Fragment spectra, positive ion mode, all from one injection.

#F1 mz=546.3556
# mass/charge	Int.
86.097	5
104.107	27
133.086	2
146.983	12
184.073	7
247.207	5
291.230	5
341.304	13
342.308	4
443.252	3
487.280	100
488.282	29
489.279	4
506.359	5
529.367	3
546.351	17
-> Tentative: LPC 18:0 (C26H54NO7P, [M+Na]+). Branching and the place of the chain on the backbone are not determined. tR 7.6 min.

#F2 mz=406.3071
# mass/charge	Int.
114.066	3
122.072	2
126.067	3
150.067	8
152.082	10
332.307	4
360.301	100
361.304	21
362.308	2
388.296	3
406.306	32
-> Ion C23H40N3O3+, likely [M+H]+ of C23H39N3O3; structure open. Confidence 0.92. tR 7.7 min.

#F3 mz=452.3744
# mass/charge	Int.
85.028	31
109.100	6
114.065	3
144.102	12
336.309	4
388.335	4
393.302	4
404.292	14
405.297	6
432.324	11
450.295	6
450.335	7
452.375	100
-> Lipid: CAR 20:2 (C27H49NO4, [M+H]+). The chain is known only by its carbons and double bonds. tR 7.7 min.

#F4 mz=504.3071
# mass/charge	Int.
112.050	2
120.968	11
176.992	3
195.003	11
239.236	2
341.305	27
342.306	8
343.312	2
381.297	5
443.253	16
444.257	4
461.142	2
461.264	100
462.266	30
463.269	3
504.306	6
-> C23H48NO7P, seen as [M+Na]+: LPE 18:0. tR 7.6 min.

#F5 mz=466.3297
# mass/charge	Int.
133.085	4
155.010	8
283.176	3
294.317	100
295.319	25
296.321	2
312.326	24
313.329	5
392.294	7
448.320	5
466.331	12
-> Ion C23H49NO6P+, likely [M+H]+ of C23H48NO6P; structure open. Confidence 0.98. tR 7.8 min.
Structure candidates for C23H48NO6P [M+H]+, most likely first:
- CCCCCCCCC=CCCCCCCCCNCCOP(=O)(O)OCC(O)CO (in silico): 0.09
- something else: 0.91

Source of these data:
Source given for the study: food metagenome
Instrument: maXis
Preparation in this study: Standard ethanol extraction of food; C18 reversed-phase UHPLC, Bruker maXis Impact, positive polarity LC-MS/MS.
Method: C18 RP-UHPLC, maXis Impact, positive LC-MS/MS
Extract: ethanol
Material: Mexican_style_pork_stew_no_potatoes_tomato_based_sauce_mixture_cerdo_guisado_sin_papas
Title: GFOP - Food - Plate13 complex
Accession: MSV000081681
